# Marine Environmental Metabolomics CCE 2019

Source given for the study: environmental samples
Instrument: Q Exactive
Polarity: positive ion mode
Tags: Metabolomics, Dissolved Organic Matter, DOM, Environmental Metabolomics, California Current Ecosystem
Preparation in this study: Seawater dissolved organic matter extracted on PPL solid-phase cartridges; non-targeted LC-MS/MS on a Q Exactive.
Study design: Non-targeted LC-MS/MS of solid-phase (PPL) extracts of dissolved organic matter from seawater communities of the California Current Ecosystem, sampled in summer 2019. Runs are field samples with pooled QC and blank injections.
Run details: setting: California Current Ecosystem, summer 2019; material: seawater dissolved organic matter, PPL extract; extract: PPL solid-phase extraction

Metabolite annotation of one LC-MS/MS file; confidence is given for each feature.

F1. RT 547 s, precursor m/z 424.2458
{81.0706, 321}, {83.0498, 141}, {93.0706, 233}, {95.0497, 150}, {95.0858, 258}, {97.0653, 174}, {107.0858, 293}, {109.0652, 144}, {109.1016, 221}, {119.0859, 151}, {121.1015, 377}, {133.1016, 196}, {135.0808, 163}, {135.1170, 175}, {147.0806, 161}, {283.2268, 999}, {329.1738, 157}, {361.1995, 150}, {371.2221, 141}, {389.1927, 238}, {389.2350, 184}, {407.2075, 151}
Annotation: [M+H]+ of LPE 14:1, C19H38NO7P (rule-based lipid annotation).
Fragment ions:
329.1738 C13H30O7P+
147.0806 C10H11O+
135.1170 C10H15+
135.0808 C9H11O+
119.0859 C9H11+
109.1016 C8H13+
109.0652 C7H9O+
107.0858 C8H11+
97.0653 C6H9O+
95.0858 C7H11+
95.0497 C6H7O+
93.0706 C7H9+
83.0498 C5H7O+
81.0706 C6H9+

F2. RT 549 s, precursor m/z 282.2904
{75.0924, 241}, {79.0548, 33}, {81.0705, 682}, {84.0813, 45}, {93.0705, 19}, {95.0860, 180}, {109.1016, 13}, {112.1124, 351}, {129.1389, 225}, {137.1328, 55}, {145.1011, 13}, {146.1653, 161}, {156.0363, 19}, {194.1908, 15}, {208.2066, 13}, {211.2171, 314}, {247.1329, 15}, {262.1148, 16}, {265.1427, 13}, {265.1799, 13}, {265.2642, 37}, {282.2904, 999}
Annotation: C17H36N3+; most likely C17H35N3 as [M+H]+. No structure assigned.
Fragment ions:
282.2904 C17H36N3+ (precursor)
265.2642 C17H33N2+
211.2171 C13H27N2+
146.1653 C7H20N3+
137.1328 C10H17+
129.1389 C7H17N2+
112.1124 C7H14N+
95.0860 C7H11+
84.0813 C5H10N+
81.0705 C6H9+
79.0548 C6H7+
75.0924 C3H11N2+
Candidates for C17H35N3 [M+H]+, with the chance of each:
0.08 CC(C)=CCCC(C)=CCNCCCNCCCCN (in silico)
0.06 CC(C)=CCCC(C)=CCNCCCCNCCCN (in silico)
0.86 not listed

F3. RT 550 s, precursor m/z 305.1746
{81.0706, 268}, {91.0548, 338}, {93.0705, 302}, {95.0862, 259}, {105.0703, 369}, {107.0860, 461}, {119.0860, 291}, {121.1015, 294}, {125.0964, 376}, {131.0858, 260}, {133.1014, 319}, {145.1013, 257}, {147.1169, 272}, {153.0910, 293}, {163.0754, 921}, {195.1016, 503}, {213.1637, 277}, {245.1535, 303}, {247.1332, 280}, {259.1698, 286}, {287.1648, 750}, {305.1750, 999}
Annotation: Composition C18H25O4+; not identified further.
Fragment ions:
305.1750 C18H25O4+ (precursor)
287.1648 C18H23O3+
259.1698 C17H23O2+
247.1332 C15H19O3+
213.1637 C16H21+
195.1016 C11H15O3+
163.0754 C10H11O2+
153.0910 C9H13O2+
147.1169 C11H15+
131.0858 C10H11+
125.0964 C8H13O+
119.0860 C9H11+
107.0860 C8H11+
105.0703 C8H9+
95.0862 C7H11+
93.0705 C7H9+
91.0548 C7H7+
81.0706 C6H9+

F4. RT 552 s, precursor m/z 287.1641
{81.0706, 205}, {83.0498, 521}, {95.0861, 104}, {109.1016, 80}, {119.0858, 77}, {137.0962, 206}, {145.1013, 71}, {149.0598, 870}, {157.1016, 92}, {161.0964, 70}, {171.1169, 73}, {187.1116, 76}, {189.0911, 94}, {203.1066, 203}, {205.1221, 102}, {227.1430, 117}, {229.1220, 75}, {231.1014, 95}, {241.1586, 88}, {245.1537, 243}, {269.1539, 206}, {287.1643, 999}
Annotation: Composition C18H23O3+; not identified further.
Fragment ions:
287.1643 C18H23O3+ (precursor)
269.1539 C18H21O2+
245.1537 C16H21O2+
231.1014 C14H15O3+
227.1430 C16H19O+
205.1221 C13H17O2+
203.1066 C13H15O2+
189.0911 C12H13O2+
187.1116 C13H15O+
171.1169 C13H15+
161.0964 C11H13O+
157.1016 C12H13+
149.0598 C9H9O2+
137.0962 C9H13O+
119.0858 C9H11+
109.1016 C8H13+
95.0861 C7H11+
83.0498 C5H7O+
81.0706 C6H9+

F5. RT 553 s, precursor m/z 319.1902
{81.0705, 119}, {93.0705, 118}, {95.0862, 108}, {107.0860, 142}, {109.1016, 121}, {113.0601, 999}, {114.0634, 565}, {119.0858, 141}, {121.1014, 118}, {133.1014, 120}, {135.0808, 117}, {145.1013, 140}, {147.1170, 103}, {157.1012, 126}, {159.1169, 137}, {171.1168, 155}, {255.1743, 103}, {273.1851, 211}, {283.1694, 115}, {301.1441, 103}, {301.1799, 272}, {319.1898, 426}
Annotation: Composition C19H27O4+; not identified further.
Fragment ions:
319.1898 C19H27O4+ (precursor)
283.1694 C19H23O2+
273.1851 C18H25O2+
255.1743 C18H23O+
171.1168 C13H15+
159.1169 C12H15+
157.1012 C12H13+
147.1170 C11H15+
135.0808 C9H11O+
119.0858 C9H11+
113.0601 C6H9O2+
109.1016 C8H13+
107.0860 C8H11+
95.0862 C7H11+
93.0705 C7H9+
81.0705 C6H9+

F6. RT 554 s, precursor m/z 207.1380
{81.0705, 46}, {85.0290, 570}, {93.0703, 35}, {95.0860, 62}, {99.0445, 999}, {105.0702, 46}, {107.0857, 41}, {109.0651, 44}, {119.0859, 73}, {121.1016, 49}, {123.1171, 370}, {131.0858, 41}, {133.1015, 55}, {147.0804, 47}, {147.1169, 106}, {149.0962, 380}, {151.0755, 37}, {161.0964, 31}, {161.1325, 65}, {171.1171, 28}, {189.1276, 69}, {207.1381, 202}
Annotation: Composition C13H19O2+; not identified further.
Fragment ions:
207.1381 C13H19O2+ (precursor)
189.1276 C13H17O+
161.1325 C12H17+
149.0962 C10H13O+
147.1169 C11H15+
147.0804 C10H11O+
131.0858 C10H11+
123.1171 C9H15+
119.0859 C9H11+
109.0651 C7H9O+
107.0857 C8H11+
105.0702 C8H9+
99.0445 C5H7O2+
95.0860 C7H11+
85.0290 C4H5O2+
81.0705 C6H9+

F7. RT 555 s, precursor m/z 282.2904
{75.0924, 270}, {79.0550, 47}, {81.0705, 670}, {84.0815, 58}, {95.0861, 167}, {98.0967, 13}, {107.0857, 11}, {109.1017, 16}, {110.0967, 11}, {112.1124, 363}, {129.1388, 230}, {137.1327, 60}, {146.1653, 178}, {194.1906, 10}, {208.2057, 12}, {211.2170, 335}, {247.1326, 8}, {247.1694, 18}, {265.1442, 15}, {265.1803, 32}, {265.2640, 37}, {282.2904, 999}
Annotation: C17H36N3+; most likely C17H35N3 as [M+H]+. No structure assigned.
Fragment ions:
282.2904 C17H36N3+ (precursor)
265.2640 C17H33N2+
211.2170 C13H27N2+
146.1653 C7H20N3+
137.1327 C10H17+
129.1388 C7H17N2+
112.1124 C7H14N+
95.0861 C7H11+
84.0815 C5H10N+
81.0705 C6H9+
79.0550 C6H7+
75.0924 C3H11N2+
Candidates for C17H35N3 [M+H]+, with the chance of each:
0.08 CC(C)=CCCC(C)=CCNCCCNCCCCN (in silico)
0.06 CC(C)=CCCC(C)=CCNCCCCNCCCN (in silico)
0.86 not listed

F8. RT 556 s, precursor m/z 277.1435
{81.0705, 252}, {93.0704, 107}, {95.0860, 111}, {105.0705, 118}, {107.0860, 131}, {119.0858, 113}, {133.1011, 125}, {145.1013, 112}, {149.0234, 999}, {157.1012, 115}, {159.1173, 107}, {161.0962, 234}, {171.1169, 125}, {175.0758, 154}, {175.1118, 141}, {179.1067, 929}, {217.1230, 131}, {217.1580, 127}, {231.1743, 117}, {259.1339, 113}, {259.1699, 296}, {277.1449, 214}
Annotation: Composition C16H21O4+; not identified further.
Fragment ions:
277.1449 C16H21O4+ (precursor)
259.1339 C16H19O3+
217.1230 C14H17O2+
179.1067 C11H15O2+
175.1118 C12H15O+
175.0758 C11H11O2+
171.1169 C13H15+
161.0962 C11H13O+
159.1173 C12H15+
157.1012 C12H13+
149.0234 C8H5O3+
119.0858 C9H11+
107.0860 C8H11+
105.0705 C8H9+
95.0860 C7H11+
93.0704 C7H9+
81.0705 C6H9+

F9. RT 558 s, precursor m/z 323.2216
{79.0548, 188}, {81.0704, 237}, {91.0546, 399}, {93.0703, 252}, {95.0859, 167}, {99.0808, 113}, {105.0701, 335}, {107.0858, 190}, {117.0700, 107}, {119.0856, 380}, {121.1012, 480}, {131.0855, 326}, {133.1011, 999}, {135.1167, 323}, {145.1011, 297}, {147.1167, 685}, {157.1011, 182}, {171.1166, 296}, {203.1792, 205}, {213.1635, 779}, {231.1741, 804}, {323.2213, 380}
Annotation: Composition C19H31O4+; not identified further.
Fragment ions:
323.2213 C19H31O4+ (precursor)
203.1792 C15H23+
171.1166 C13H15+
157.1011 C12H13+
147.1167 C11H15+
135.1167 C10H15+
131.0855 C10H11+
119.0856 C9H11+
117.0700 C9H9+
107.0858 C8H11+
105.0701 C8H9+
99.0808 C6H11O+
95.0859 C7H11+
93.0703 C7H9+
91.0546 C7H7+
81.0704 C6H9+
79.0548 C6H7+

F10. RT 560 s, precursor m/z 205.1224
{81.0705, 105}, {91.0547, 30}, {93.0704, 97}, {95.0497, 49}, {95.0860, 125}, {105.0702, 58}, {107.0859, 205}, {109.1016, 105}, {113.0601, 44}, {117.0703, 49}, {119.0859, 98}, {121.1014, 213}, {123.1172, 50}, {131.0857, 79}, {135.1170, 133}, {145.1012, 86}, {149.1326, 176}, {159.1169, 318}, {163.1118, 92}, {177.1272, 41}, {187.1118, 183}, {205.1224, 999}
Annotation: Composition C13H17O2+; not identified further.
Fragment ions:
205.1224 C13H17O2+ (precursor)
187.1118 C13H15O+
177.1272 C12H17O+
163.1118 C11H15O+
159.1169 C12H15+
149.1326 C11H17+
135.1170 C10H15+
131.0857 C10H11+
123.1172 C9H15+
119.0859 C9H11+
117.0703 C9H9+
113.0601 C6H9O2+
109.1016 C8H13+
107.0859 C8H11+
105.0702 C8H9+
95.0860 C7H11+
95.0497 C6H7O+
93.0704 C7H9+
91.0547 C7H7+
81.0705 C6H9+

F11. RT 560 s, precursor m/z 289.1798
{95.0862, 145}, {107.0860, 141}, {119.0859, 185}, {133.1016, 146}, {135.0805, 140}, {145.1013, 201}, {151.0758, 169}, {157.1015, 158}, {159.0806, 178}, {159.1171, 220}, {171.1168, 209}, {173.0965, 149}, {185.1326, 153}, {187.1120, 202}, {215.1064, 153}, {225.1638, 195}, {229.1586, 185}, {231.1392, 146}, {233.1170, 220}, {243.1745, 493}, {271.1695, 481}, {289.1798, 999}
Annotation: Composition C18H25O3+; not identified further.
Fragment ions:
289.1798 C18H25O3+ (precursor)
271.1695 C18H23O2+
243.1745 C17H23O+
231.1392 C15H19O2+
229.1586 C16H21O+
225.1638 C17H21+
187.1120 C13H15O+
185.1326 C14H17+
173.0965 C12H13O+
171.1168 C13H15+
159.1171 C12H15+
159.0806 C11H11O+
157.1015 C12H13+
151.0758 C9H11O2+
135.0805 C9H11O+
119.0859 C9H11+
107.0860 C8H11+
95.0862 C7H11+

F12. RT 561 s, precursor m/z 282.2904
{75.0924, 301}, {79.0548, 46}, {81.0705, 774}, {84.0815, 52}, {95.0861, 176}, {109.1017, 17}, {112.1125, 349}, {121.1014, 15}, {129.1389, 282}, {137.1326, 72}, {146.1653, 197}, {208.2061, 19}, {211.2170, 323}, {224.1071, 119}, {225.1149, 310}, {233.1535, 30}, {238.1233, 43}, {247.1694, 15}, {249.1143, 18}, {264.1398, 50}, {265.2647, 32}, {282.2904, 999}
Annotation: C17H36N3+; most likely C17H35N3 as [M+H]+. No structure assigned.
Fragment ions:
282.2904 C17H36N3+ (precursor)
265.2647 C17H33N2+
211.2170 C13H27N2+
146.1653 C7H20N3+
137.1326 C10H17+
129.1389 C7H17N2+
112.1125 C7H14N+
95.0861 C7H11+
84.0815 C5H10N+
81.0705 C6H9+
79.0548 C6H7+
75.0924 C3H11N2+

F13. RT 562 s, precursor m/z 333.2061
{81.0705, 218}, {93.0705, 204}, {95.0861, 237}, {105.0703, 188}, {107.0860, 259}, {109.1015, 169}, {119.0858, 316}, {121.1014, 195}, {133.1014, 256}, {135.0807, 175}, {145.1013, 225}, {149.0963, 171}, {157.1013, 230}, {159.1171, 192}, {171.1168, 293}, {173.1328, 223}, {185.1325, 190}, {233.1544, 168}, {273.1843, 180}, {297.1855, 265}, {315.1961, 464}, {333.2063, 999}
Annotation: Composition C20H29O4+; not identified further.
Fragment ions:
333.2063 C20H29O4+ (precursor)
315.1961 C20H27O3+
297.1855 C20H25O2+
233.1544 C15H21O2+
185.1325 C14H17+
173.1328 C13H17+
171.1168 C13H15+
159.1171 C12H15+
157.1013 C12H13+
149.0963 C10H13O+
135.0807 C9H11O+
119.0858 C9H11+
109.1015 C8H13+
107.0860 C8H11+
105.0703 C8H9+
95.0861 C7H11+
93.0705 C7H9+
81.0705 C6H9+

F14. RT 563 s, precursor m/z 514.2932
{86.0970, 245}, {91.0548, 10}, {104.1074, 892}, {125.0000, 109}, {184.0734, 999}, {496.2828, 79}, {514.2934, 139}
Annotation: Lipid: LPC 18:5 (C26H44NO7P, [M+H]+). Double-bond position and branching are not determined.
Fragment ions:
514.2934 C26H45NO7P+ (precursor)
496.2828 C26H43NO6P+
184.0734 C5H15NO4P+
125.0000 C2H6O4P+
104.1074 C5H14NO+
86.0970 C5H12N+

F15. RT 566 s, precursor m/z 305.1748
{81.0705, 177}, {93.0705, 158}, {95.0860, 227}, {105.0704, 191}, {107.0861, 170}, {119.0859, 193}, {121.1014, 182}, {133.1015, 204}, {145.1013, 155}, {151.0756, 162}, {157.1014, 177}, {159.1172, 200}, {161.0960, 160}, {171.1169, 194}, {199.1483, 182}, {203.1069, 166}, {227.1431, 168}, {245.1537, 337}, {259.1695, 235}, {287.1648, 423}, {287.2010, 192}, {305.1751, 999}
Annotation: Composition C18H25O4+; not identified further.
Fragment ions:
305.1751 C18H25O4+ (precursor)
287.1648 C18H23O3+
259.1695 C17H23O2+
245.1537 C16H21O2+
227.1431 C16H19O+
203.1069 C13H15O2+
199.1483 C15H19+
171.1169 C13H15+
161.0960 C11H13O+
159.1172 C12H15+
157.1014 C12H13+
151.0756 C9H11O2+
119.0859 C9H11+
107.0861 C8H11+
105.0704 C8H9+
95.0860 C7H11+
93.0705 C7H9+
81.0705 C6H9+

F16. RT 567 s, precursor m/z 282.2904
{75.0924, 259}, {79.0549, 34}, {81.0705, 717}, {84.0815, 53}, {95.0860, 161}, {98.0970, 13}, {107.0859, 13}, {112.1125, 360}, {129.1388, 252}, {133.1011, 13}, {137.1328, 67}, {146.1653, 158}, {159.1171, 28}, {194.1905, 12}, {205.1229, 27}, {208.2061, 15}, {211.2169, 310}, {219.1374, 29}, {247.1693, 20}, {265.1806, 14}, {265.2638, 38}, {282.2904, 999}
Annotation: C17H36N3+; most likely C17H35N3 as [M+H]+. No structure assigned.
Fragment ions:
282.2904 C17H36N3+ (precursor)
211.2169 C13H27N2+
146.1653 C7H20N3+
137.1328 C10H17+
129.1388 C7H17N2+
112.1125 C7H14N+
95.0860 C7H11+
84.0815 C5H10N+
81.0705 C6H9+
79.0549 C6H7+
75.0924 C3H11N2+
Candidates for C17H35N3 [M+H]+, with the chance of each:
0.08 CC(C)=CCCC(C)=CCNCCCNCCCCN (in silico)
0.06 CC(C)=CCCC(C)=CCNCCCCNCCCN (in silico)
0.86 not listed

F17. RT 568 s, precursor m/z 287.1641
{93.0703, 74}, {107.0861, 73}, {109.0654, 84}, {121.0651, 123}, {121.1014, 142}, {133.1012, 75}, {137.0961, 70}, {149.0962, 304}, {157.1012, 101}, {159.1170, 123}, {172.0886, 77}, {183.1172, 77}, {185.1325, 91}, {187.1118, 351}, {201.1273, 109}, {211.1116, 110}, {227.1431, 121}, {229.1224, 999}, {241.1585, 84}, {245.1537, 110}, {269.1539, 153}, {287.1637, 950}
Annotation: Composition C18H23O3+; not identified further.
Fragment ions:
287.1637 C18H23O3+ (precursor)
269.1539 C18H21O2+
245.1537 C16H21O2+
229.1224 C15H17O2+
227.1431 C16H19O+
211.1116 C15H15O+
201.1273 C14H17O+
187.1118 C13H15O+
185.1325 C14H17+
183.1172 C14H15+
159.1170 C12H15+
157.1012 C12H13+
149.0962 C10H13O+
137.0961 C9H13O+
121.0651 C8H9O+
109.0654 C7H9O+
107.0861 C8H11+
93.0703 C7H9+

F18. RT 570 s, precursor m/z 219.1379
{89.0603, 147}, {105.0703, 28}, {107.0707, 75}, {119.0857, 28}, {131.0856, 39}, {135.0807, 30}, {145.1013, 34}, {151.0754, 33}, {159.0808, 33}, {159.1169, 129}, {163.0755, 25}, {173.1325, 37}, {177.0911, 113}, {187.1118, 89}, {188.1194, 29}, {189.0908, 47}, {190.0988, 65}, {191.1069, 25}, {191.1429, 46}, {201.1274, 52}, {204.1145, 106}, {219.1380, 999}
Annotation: Composition C14H19O2+; not identified further.
Fragment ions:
219.1380 C14H19O2+ (precursor)
204.1145 C13H16O2+•
201.1274 C14H17O+
191.1429 C13H19O+
191.1069 C12H15O2+
190.0988 C12H14O2+•
189.0908 C12H13O2+
188.1194 C13H16O+•
187.1118 C13H15O+
177.0911 C11H13O2+
173.1325 C13H17+
163.0755 C10H11O2+
159.1169 C12H15+
159.0808 C11H11O+
151.0754 C9H11O2+
135.0807 C9H11O+
131.0856 C10H11+
119.0857 C9H11+
105.0703 C8H9+

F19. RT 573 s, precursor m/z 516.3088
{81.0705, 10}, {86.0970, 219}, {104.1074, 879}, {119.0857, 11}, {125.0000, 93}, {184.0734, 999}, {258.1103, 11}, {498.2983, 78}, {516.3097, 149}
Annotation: Fragments are those of a lysophosphatidylcholine. Mass fits LPC 18:4, C26H46NO7P, as [M+H]+.
Fragment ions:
516.3097 C26H47NO7P+ (precursor)
498.2983 C26H45NO6P+
184.0734 C5H15NO4P+
125.0000 C2H6O4P+
104.1074 C5H14NO+
86.0970 C5H12N+

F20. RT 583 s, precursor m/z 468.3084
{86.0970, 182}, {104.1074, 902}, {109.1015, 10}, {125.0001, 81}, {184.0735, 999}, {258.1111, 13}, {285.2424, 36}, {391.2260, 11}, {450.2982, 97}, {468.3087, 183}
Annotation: [M+H]+ of LPC 14:0, C22H46NO7P (rule-based lipid annotation). Branching and the place of the chain on the backbone are not determined.
Fragment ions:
468.3087 C22H47NO7P+ (precursor)
184.0735 C5H15NO4P+
125.0001 C2H6O4P+
104.1074 C5H14NO+
86.0970 C5H12N+
